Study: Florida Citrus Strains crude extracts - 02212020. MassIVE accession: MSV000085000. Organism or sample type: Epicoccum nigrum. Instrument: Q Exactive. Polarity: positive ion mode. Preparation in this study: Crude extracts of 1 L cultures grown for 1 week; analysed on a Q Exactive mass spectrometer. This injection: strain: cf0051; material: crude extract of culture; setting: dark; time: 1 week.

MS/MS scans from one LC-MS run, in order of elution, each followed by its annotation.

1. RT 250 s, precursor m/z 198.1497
(198.150,100) [C11H20NO2+ precursor] (135.117,78) [C10H15+ loss of CH5NO2] (152.144,69) [C10H18N+ loss of CH2O2] (180.066,36) (153.128,34) [C10H17O+ loss of CH3NO] (107.086,27) [C8H11+ loss of C3H9NO2] (93.071,23) [C7H9+ loss of C4H11NO2] (97.066,19) [C6H9O+ loss of C5H11NO]
(170.154,16) [C10H20NO+ loss of CO] (81.071,15) [C6H9+ loss of C5H11NO2]
Call: Composition C11H20NO2+; not identified further.
Ranked candidates for C11H19NO2 [M+H]+: azacyclododecane-2,12-dione, O=C1CCCCCCCCCC(=O)N1: 0.11 | something else: 0.89

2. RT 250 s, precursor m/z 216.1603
(198.150,100) [C11H20NO2+ loss of H2O] (135.117,23) [C10H15+ loss of CH7NO3] (152.144,19) [C10H18N+ loss of CH2O2 + H2O] (153.128,14) [C10H17O+ loss of CH5NO2] (170.155,8) [C10H20NO+ loss of CH2O2] (107.086,6) [C8H11+ loss of C3H11NO3] (97.066,6) [C6H9O+ loss of C5H13NO2] (180.139,5) [C11H18NO+ loss of 2 H2O]
(93.071,5) [C7H9+ loss of C4H13NO3] (163.112,4) [C11H15O+ loss of 2 H2O + NH3]
Call: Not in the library, but it fragments like a known compound (CCCC(C)CC(CN)CC(=O)O) offset by +27.9949 = +CO. (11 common, 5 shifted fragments) So [M+H]+ of C11H21NO3. Treat the relationship as a lead only.

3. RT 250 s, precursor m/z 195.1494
(195.150,100) [C11H19N2O+ precursor] (153.103,31) [C8H13N2O+ loss of C3H6] (177.139,15) [C11H17N2+ loss of H2O] (165.139,11) [C10H17N2+ loss of CH2O] (180.126,3) [C10H16N2O+•] (135.092,3) [C8H11N2+ loss of C3H8O] (123.092,2) [C7H11N2+ loss of C4H8O]
Call: Composition C11H19N2O+; not identified further.

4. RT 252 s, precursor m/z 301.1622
(163.073,100) [C6H7N6+ loss of C5H14O4] (177.089,73) (207.100,33) [C8H11N6O+ loss of C3H10O3] (239.126,10) [C9H15N6O2+ loss of C2H6O2] (225.110,6) [C8H13N6O2+ loss of C3H8O2] (301.162,5) [C11H21N6O4+ precursor] (195.100,5) [C7H11N6O+ loss of C4H10O3] (130.066,4)
(131.069,4)
Call: Likely formula C11H20N6O4 ([M+H]+, ion C11H21N6O4+).
Ranked candidates: COCNc1nc(N(CO)COC)nc(N(CO)COC)n1 as [M+H-H2O]+: 0.18 | COCNc1nc(NC(C)=O)nc(N(COC)COC)n1 as [M+H]+: 0.07 | COCN(CO)c1nc(NCO)nc(N(COC)COC)n1 as [M+H-H2O]+: 0.06 | COCNc1nc(N(C)COC)nc(N(C=O)COC)n1 as [M+H]+: 0.04 | something else: 0.65

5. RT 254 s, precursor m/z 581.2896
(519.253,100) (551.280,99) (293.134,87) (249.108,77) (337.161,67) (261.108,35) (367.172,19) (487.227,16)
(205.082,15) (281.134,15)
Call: Not annotated.

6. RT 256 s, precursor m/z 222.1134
(138.056,100) [C7H8NO2+ loss of C5H8O] (194.118,90) [C11H16NO2+ loss of CO] (162.092,81) [C10H12NO+ loss of C2H4O2] (222.113,59) [C12H16NO3+ precursor] (110.061,46) [C6H8NO+ loss of C6H8O2] (82.066,42) [C5H8N+ loss of C7H8O3] (134.097,39) [C9H12N+ loss of C3H4O3] (148.113,38) [C10H14N+ loss of C2H2O3]
(94.066,23) [C6H8N+ loss of C6H8O3] (204.103,21) [C12H14NO2+ loss of H2O]
Call: Likely formula C12H15NO3 ([M+H]+, ion C12H16NO3+).
Ranked candidates for C12H15NO3 [M+H]+: CCC(C)C1C(=O)OCc2ccc(C=O)n21: 0.42 | Cc1ccc(C=O)n1C1C(=O)OC(C)C1C (in silico): 0.03 | something else: 0.55

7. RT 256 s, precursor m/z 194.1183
(194.118,100) [C11H16NO2+ precursor] (138.056,48) [C7H8NO2+ loss of C4H8] (148.112,16) [C10H14N+ loss of CH2O2] (110.061,14) [C6H8NO+ loss of C5H8O] (82.066,13) [C5H8N+ loss of C6H8O2] (176.152,11) (136.121,11) (94.066,10) [C6H8N+ loss of C5H8O2]
(162.092,8) [C10H12NO+ loss of CH4O] (120.089,7)
Call: Composition C11H16NO2+; not identified further. May be an in-source fragment.

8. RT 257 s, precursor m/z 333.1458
(255.114,100) [C15H15N2O2+ loss of C2H6O3] (283.109,88) [C16H15N2O3+ loss of CH6O2] (301.119,58) [C16H17N2O4+ loss of CH4O] (241.098,52) [C14H13N2O2+ loss of C3H8O3] (163.073,38) [C5H11N2O4+ loss of C12H10O] (233.152,17) (227.119,10) [C14H15N2O+ loss of C3H6O4] (225.110,9)
(239.126,8) (207.099,8) [C7H15N2O5+ loss of C10H6]
Call: Likely formula C17H20N2O5 ([M+H]+, ion C17H21N2O5+).

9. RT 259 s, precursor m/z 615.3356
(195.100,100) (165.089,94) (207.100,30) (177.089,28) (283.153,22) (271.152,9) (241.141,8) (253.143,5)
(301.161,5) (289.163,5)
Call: Not annotated.

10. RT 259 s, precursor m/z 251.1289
(251.128,100) [C14H19O4+ precursor] (149.097,21) [C10H13O+ loss of C4H6O3] (177.092,16) [C11H13O2+ loss of C3H6O2] (125.024,11) [C6H5O3+ loss of C8H14O] (207.102,9) [C12H15O3+ loss of C2H4O] (131.086,9) [C10H11+ loss of C4H8O4] (121.065,9) [C8H9O+ loss of C6H10O3] (233.118,8) [C14H17O3+ loss of H2O]
(121.102,6) [C9H13+ loss of C5H6O4] (83.050,6) [C5H7O+ loss of C9H12O3]
Call: Likely formula C14H18O4 ([M+H]+, ion C14H19O4+).

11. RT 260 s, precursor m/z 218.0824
(174.092,100) [C11H12NO+ loss of CO2] (131.050,89) [C9H7O+ loss of C3H5NO2] (132.081,54) [C9H10N+ loss of C3H2O3] (150.078,46) (120.082,41) [C8H10N+ loss of C4H2O3] (218.082,39) [C12H12NO3+ precursor] (200.071,21) [C12H10NO2+ loss of H2O] (156.081,14) [C11H10N+ loss of CH2O3]
(130.066,12) [C9H8N+ loss of C3H4O3] (172.076,10) [C11H10NO+ loss of CH2O2]
Call: Composition C12H12NO3+; not identified further.

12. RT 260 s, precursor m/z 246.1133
(200.108,100) [C13H14NO+ loss of CH2O2] (228.103,67) [C14H14NO2+ loss of H2O] (200.071,27) [C12H10NO2+ loss of C2H6O] (115.055,23) [C9H7+ loss of C5H9NO3] (218.082,20) [C12H12NO3+ loss of C2H4] (246.113,14) [C14H16NO3+ precursor] (117.071,10) [C9H9+ loss of C5H7NO3] (120.081,7) [C8H10N+ loss of C6H6O3]
(121.085,7) (182.100,7)
Call: Composition C14H16NO3+; not identified further.

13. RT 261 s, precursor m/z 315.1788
(163.073,100) (177.089,47) [C6H13N2O4+ loss of C6H10N4] (207.099,16) (239.126,13) [C9H15N6O2+ loss of C3H8O2] (209.115,9) [C8H13N6O+ loss of C4H10O3]
Call: Composition C12H23N6O4+; not identified further. This ion alone may not settle the call.

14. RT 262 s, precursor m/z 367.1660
(190.087,100) [C11H12NO2+ loss of C10H11NO2] (367.165,23) [C21H23N2O4+ precursor] (172.076,9) [C11H10NO+ loss of C10H13NO3] (134.061,4) [C8H8NO+]
Call: Composition C21H23N2O4+; not identified further.

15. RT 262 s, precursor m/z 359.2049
(177.089,100) [C7H9N6+ loss of C7H18O5] (207.100,39) [C7H15N2O5+ loss of C7H12N4] (283.152,5) [C11H19N6O3+ loss of C3H8O2]
Call: Composition C14H27N6O5+; not identified further. Class: Organonitrogen compounds.
Ranked candidates for C14H28N6O6 [M+H-H2O]+: COCN(CO)c1nc(N(COC)COC)nc(N(COC)COC)n1: 0.30 | something else: 0.70

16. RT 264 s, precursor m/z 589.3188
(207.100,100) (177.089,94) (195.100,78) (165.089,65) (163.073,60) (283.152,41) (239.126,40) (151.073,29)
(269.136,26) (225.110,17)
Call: No confident match or formula.

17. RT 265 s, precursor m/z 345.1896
(177.089,100) [C7H9N6+ loss of C6H16O5] (163.073,51) [C6H7N6+ loss of C7H18O5] (207.100,48) [C7H15N2O5+ loss of C6H10N4] (239.126,7) [C9H15N6O2+ loss of C4H10O3]
Call: Composition C13H25N6O5+; not identified further. This ion alone may not settle the call.

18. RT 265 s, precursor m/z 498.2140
(358.166,100) [C20H24NO5+ loss of C7H8O3] (462.193,82) [C27H28NO6+ loss of 2 H2O] (180.066,41) [C9H10NO3+] (216.066,25) [C12H10NO3+] (248.056,24) [C12H10NO5+] (284.093,19) [C16H14NO4+] (126.019,17) [C5H4NO3+] (134.061,16) [C8H8NO+]
(241.123,15) [C16H17O2+] (416.187,12) [C26H26NO4+ loss of CH6O4]
Call: Composition C27H32NO8+; not identified further.

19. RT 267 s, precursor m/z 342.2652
(342.265,100) [C19H36NO4+ precursor] (123.118,21) [C9H15+] (140.144,13) [C9H18N+] (81.071,8) [C6H9+] (84.082,4) [C5H10N+] (203.129,2) [C10H19O4+ loss of C9H17N] (95.086,2) [C7H11+] (285.087,1)
(164.071,1) [C9H10NO2+ loss of C10H26O2] (160.076,1) [C10H10NO+ loss of C9H26O3]
Call: Composition C19H36NO4+; not identified further.

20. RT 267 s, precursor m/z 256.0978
(228.103,100) [C14H14NO2+ loss of CO] (182.097,74) [C13H12N+ loss of C2H2O3] (210.092,38) [C14H12NO+ loss of CH2O2] (179.071,21) [C10H11O3+ loss of C5H3N] (165.070,11) [C13H9+ loss of C2H5NO3] (256.096,7) [C15H14NO3+ precursor]
Call: Likely formula C15H13NO3 ([M+H]+, ion C15H14NO3+).
Ranked candidates for C15H13NO3 [M+H]+: O=Cc1ccc2n1C(Cc1ccccc1)C(=O)OC2: 0.31 | something else: 0.69

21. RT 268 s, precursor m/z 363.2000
(163.073,100) [C6H7N6+] (207.100,68) (177.089,67) [C7H9N6+ loss of C6H18O6] (269.137,29) [C10H17N6O3+ loss of C3H10O3] (239.126,19) [C8H19N2O6+ loss of C5H8N4] (225.110,17) [C7H17N2O6+ loss of C6H10N4]
Call: Likely formula C13H26N6O6 ([M+H]+, ion C13H27N6O6+). Class: Organonitrogen compounds.
Ranked candidates for C13H26N6O6 [M+H]+: COCN(CO)c1nc(N(CO)COC)nc(N(COC)COC)n1: 0.46 | COCN(COC)c1nc(N(CO)CO)nc(N(COC)COC)n1: 0.23 | something else: 0.31

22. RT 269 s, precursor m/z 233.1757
(115.076,100) [C6H11O2+ loss of C6H14O2] (99.081,83) [C6H11O+ loss of C6H14O3] (157.123,81) [C9H17O2+ loss of C3H8O2] (81.071,76) [C6H9+ loss of C6H16O4] (97.066,38) [C6H9O+ loss of C6H16O3] (117.092,26) [C6H13O2+ loss of C6H12O2] (174.038,24) (79.055,15) [C6H7+ loss of C6H18O4]
(145.102,15) [C11H13+ loss of CH12O4] (119.086,14) [C9H11+ loss of C3H14O4]
Call: Composition C12H25O4+; not identified further.

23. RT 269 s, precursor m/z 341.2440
(154.123,100) [C9H16NO+ loss of C9H17NO3] (171.150,61) [C9H19N2O+ loss of C9H14O3] (323.234,10) [C18H31N2O3+ loss of H2O] (109.102,8) [C8H13+] (305.223,7) [C18H29N2O2+ loss of 2 H2O] (341.244,6) [C18H33N2O4+ precursor] (170.118,4) [C9H16NO2+ loss of C9H17NO2] (306.207,4) [C18H28NO3+ loss of H2O + NH3]
Call: Likely formula C18H32N2O4 ([M+H]+, ion C18H33N2O4+).

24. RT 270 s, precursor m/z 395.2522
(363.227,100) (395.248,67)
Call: Unassigned.

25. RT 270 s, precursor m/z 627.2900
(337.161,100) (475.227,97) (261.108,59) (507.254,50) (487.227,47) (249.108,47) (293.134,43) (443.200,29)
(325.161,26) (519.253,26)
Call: Unknown.

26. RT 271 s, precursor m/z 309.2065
(273.186,100) [C18H25O2+ loss of 2 H2O] (291.196,93) [C18H27O3+ loss of H2O] (145.102,35) [C11H13+ loss of C7H16O4] (147.081,32) [C10H11O+ loss of C8H18O3] (119.086,29) [C9H11+ loss of C9H18O4] (81.071,21) [C6H9+] (91.055,20) [C7H7+] (118.066,18)
(131.086,18) [C10H11+ loss of C8H18O4] (309.206,16) [C18H29O4+ precursor]
Call: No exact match. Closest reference: FA 18:2;O3 ([M+H-H2O]+ 311.2217), shifted by -2.0157 (-H2). 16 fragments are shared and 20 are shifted. Ion formula C18H29O4+. Treat the relationship as a lead only.

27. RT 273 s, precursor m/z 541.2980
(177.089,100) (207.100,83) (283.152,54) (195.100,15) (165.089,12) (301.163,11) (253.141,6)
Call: No annotation.

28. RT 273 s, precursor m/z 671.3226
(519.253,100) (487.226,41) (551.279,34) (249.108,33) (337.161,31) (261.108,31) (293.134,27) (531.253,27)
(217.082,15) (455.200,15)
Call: Unassigned.

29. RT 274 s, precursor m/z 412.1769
(248.056,100) [C12H10NO5+ loss of C11H16O] (412.176,27) [C23H26NO6+ precursor] (149.097,17) [C10H13O+] (204.066,17) [C11H10NO3+] (394.166,17) [C23H24NO5+ loss of H2O] (376.155,13) [C23H22NO4+ loss of 2 H2O] (216.066,12) [C12H10NO3+ loss of C11H16O3] (296.092,10) [C17H14NO4+ loss of C6H12O2]
(348.160,9) [C22H22NO3+ loss of CH2O2 + H2O] (358.145,5) [C23H20NO3+ loss of 3 H2O]
Call: Composition C23H26NO6+; not identified further.

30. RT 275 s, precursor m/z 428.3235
(103.076,100) [C5H11O2+] (117.092,43) [C6H13O2+] (161.118,40) [C8H17O3+] (428.317,29) (164.094,19) (175.134,16) [C9H19O3+] (411.296,12) [C20H43O8+ loss of NH3] (219.160,11) [C11H23O4+]
(101.060,8) [C5H9O2+] (233.175,6) [C12H25O4+ loss of C8H21NO4]
Call: Likely formula C20H42O8 ([M+NH4]+, ion C20H46NO8+).

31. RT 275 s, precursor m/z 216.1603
(86.097,100) [C5H12N+ loss of C6H10O3] (132.102,91) [C6H14NO2+ loss of C5H8O] (85.066,17) [C5H9O+ loss of C6H13NO2] (100.076,5) [C5H10NO+ loss of C6H12O2] (170.154,4) [C10H20NO+ loss of CH2O2]
Call: Likely formula C11H21NO3 ([M+H]+, ion C11H22NO3+).
Ranked candidates for C11H21NO3 [M+H]+: 4-methyl-2-(3-methylbutanoylamino)pentanoic acid, CC(C)CC(=O)NC(CC(C)C)C(=O)O (in silico): 0.05 | 4-methyl-2-(2-methylbutanoylamino)pentanoic acid, CCC(C)C(=O)NC(CC(C)C)C(=O)O: 0.05 | something else: 0.90

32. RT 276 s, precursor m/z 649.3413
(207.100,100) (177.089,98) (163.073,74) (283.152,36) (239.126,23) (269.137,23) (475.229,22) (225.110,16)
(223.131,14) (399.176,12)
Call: Unassigned.

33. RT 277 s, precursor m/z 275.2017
(275.201,100) [C18H27O2+ precursor] (147.117,26) [C11H15+ loss of C7H12O2] (133.102,24) [C10H13+ loss of C8H14O2] (105.071,24) [C8H9+ loss of C10H18O2] (119.086,21) [C9H11+ loss of C9H16O2] (91.055,13) [C7H7+ loss of C11H20O2] (161.133,10) [C12H17+ loss of C6H10O2] (145.102,8) [C11H13+ loss of C7H14O2]
(159.117,8) [C12H15+ loss of C6H12O2] (95.086,8) [C7H11+ loss of C11H16O2]
Call: Composition C18H27O2+; not identified further.

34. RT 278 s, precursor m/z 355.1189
(301.087,100) [C20H13O3+ loss of 3 H2O] (319.098,77) [C20H15O4+ loss of 2 H2O] (323.148,53) (273.092,23) [C19H13O2+ loss of CH6O4] (277.087,22) [C18H13O3+ loss of C2H6O3] (337.109,18) [C20H17O5+ loss of H2O] (293.134,15) (291.102,15) [C19H15O3+ loss of CH2O2 + H2O]
(121.029,13) [C7H5O2+] (283.076,12) [C20H11O2+ loss of H8O4]
Call: Likely formula C20H18O6 ([M+H]+, ion C20H19O6+).

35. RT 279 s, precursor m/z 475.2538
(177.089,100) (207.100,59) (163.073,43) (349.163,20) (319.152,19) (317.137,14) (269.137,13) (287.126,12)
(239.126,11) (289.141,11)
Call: No confident match or formula.

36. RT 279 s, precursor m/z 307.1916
(143.071,100) [C7H11O3+ loss of C11H16O] (161.080,77) (145.102,76) [C11H13+ loss of C7H14O4] (271.170,57) [C18H23O2+ loss of 2 H2O] (289.181,54) [C18H25O3+ loss of H2O] (225.164,52) [C17H21+ loss of CH6O4] (123.081,50) [C8H11O+ loss of C10H16O3] (191.107,49) [C12H15O2+ loss of C6H12O2]
(149.097,48) [C10H13O+ loss of C8H14O3] (147.117,37) [C11H15+ loss of C7H12O4]
Call: Composition C18H27O4+; not identified further.

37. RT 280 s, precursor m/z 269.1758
(251.165,100) [C15H23O3+ loss of H2O] (233.154,98) [C15H21O2+ loss of 2 H2O] (107.086,77) [C8H11+ loss of C7H14O4] (101.060,75) [C5H9O2+ loss of C10H16O2] (197.133,60) [C15H17+ loss of H8O4] (215.144,57) [C15H19O+ loss of 3 H2O] (123.117,44) [C9H15+ loss of C6H10O4] (173.133,43) [C13H17+ loss of C2H8O4]
(105.071,41) [C8H9+ loss of C7H16O4] (269.174,41) [C15H25O4+ precursor]
Call: Composition C15H25O4+; not identified further.

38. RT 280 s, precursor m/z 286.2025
(251.165,100) [C15H23O3+ loss of H2O + NH3] (233.154,99) [C15H21O2+ loss of 2 H2O + NH3] (197.133,59) [C15H17+ loss of H11NO4] (101.060,57) [C5H9O2+ loss of C10H19NO2] (107.086,56) [C8H11+ loss of C7H17NO4] (215.144,53) [C15H19O+ loss of H9NO3] (123.117,40) [C9H15+ loss of C6H13NO4] (269.175,38) [C15H25O4+ loss of NH3]
(173.133,35) [C13H17+ loss of C2H11NO4] (129.055,34) [C6H9O3+ loss of C9H19NO]
Call: Composition C15H28NO4+; not identified further.
